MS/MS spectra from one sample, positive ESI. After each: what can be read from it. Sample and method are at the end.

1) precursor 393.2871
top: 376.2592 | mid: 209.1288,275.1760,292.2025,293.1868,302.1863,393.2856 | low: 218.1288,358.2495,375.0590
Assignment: Assigned ions: 376.2592 C21H34N3O3+, 293.1868 C16H25N2O3+, 292.2025 C16H26N3O2+, 209.1288 C11H17N2O2+. Ion formula C21H37N4O3+; adduct and structure open. Likely class: Benzene and substituted derivatives. Confidence 0.97. Retention 38 s.

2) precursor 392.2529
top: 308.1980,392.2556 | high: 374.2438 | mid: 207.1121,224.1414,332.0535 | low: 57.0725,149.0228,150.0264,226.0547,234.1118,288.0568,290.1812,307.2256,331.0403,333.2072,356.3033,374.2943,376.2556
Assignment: Fragment formulas: 374.2438 C21H32N3O3+, 308.1980 C16H26N3O3+, 207.1121 C11H15N2O2+. Likely formula C21H33N3O4 ([M+H]+, ion C21H34N3O4+). Confidence 0.94. Retention 51 s.
Structure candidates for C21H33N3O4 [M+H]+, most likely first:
0.12 CC(C)(C)C(=O)Nc1cc(NC(=O)C(C)(C)C)c(O)c(NC(=O)C(C)(C)C)c1 (in silico)
0.88 other

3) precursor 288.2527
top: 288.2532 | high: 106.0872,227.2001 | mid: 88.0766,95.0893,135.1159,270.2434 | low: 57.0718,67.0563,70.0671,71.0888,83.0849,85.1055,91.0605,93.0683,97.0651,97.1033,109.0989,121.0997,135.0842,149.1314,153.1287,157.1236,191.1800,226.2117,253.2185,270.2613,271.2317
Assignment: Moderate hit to Lauryl diethanolamide, CCCCCCCCCCCC(=O)N(CCO)CCO; C16H33NO3 as [M+H]+. The formula is firmer than the structure. The spectrum does not place double bonds or branches. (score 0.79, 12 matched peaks). Retention 59 s.

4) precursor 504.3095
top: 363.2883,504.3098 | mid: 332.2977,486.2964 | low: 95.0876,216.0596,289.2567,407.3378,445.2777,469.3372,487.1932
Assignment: lysophosphatidylethanolamine; LPE 20:3; C25H46NO7P; [M+H]+. Retention 100 s.

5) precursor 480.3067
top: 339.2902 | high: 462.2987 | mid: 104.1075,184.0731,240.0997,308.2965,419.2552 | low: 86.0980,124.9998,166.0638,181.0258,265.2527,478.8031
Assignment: Assigned ions: 462.2987 C23H45NO6P+, 339.2902 C21H39O3+. Ion formula C23H47NO7P+; adduct and structure open. Confidence 1.00. Retention 115 s.

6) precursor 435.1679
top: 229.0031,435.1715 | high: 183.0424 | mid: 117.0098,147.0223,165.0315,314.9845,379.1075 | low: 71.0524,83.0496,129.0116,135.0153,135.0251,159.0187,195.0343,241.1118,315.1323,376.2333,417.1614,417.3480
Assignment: Likely formula C19H32O7P2 ([M+H]+, ion C19H33O7P2+). Confidence 0.93. Retention 120 s.
Structure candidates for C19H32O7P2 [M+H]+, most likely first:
0.20 CC(C)(C)c1ccc(OP2OCC(CO)(COP(O)O)CO2)c(C(C)(C)C)c1 (in silico)
0.80 other

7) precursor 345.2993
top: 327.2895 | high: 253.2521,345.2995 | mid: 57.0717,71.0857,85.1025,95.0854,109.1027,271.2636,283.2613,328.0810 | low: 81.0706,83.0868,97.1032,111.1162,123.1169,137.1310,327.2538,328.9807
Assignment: Ion formula C20H41O4+; adduct and structure open. Confidence 1.00. Retention 192 s.

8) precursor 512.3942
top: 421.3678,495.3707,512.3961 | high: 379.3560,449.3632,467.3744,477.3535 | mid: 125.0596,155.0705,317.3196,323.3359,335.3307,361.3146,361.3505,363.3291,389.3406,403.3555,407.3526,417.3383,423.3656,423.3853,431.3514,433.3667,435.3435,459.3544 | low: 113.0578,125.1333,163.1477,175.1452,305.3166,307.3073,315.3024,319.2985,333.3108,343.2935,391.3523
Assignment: Likely formula C29H50O6 ([M+NH4]+, ion C29H54NO6+). Confidence 0.88. Retention 234 s.

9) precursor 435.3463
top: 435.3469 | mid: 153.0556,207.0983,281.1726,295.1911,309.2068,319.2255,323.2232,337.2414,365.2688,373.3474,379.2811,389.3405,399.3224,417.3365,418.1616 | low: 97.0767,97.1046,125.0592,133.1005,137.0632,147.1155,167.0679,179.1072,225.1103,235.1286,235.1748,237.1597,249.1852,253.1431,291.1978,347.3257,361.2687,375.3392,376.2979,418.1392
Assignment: Ion formula C27H47O4+; adduct and structure open. Confidence 0.95. Retention 277 s.

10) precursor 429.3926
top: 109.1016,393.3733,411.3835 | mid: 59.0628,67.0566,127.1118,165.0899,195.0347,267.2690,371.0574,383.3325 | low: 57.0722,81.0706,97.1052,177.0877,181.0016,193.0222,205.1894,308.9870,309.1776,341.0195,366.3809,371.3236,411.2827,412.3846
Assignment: Likely formula C26H52O4 ([M+H]+, ion C26H53O4+). Confidence 0.97. Retention 284 s.

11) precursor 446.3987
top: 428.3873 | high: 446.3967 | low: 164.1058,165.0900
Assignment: Ion formula probably C29H52NO2+. Confidence 0.73. Retention 308 s.
Structure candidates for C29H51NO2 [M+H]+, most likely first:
0.10 Cc1c(C)c2c(c(C)c1NO)CCC(C)(CCCC(C)CCCC(C)CCCC(C)C)O2
0.04 Cc1c(N)c(C)c2c(c1CO)OC(C)(CCCC(C)CCCC(C)CCCC(C)C)CC2 (in silico)
0.86 other

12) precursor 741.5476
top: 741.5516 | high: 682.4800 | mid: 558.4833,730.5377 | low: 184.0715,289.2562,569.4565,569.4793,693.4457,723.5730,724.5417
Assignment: Likely formula C39H79N2O7P ([M+Na]+, ion C39H79N2NaO7P+). Confidence 0.94. Retention 341 s.

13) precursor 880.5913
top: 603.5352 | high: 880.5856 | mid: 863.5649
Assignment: Main product ions: 863.5649 C45H84O13P+, 603.5352 C39H71O4+. Likely formula C45H83O13P ([M+NH4]+, ion C45H87NO13P+). Confidence 1.00. Retention 350 s.

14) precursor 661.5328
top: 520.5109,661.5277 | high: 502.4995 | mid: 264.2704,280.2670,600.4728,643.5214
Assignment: Lipid PE-Cer 34:1;O2 (C36H73N2O6P, [M+H]+); chains and positions are not fixed. Confidence 0.93. Retention 361 s.

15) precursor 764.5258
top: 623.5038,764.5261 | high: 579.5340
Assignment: Ion formula C43H75NO8P+; adduct and structure open. Likely class: Glycerophospholipids. Confidence 0.98. Retention 379 s.

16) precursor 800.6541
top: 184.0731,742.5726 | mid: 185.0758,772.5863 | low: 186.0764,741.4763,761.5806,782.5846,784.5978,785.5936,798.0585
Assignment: Fragments: 742.5726 C42H81NO7P+, 184.0731 C5H15NO4P+. Lipid: PC O-38:2 (C46H90NO7P, [M+H]+). Only the total of carbons and double bonds is known. Retention 405 s.

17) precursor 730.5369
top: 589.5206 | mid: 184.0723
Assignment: Ion formula C40H77NO8P+; adduct and structure open. Likely class: Glycerophospholipids. Confidence 0.96. Retention 407 s.

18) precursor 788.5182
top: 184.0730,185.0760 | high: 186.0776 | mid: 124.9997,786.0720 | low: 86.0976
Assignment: Level 4: C45H75NO8P+. Retention 417 s.

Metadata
Sample origin: Homo sapiens
Clinical group: healthy control
Material: fasted plasma
Method: positive mode QTOF
Dataset: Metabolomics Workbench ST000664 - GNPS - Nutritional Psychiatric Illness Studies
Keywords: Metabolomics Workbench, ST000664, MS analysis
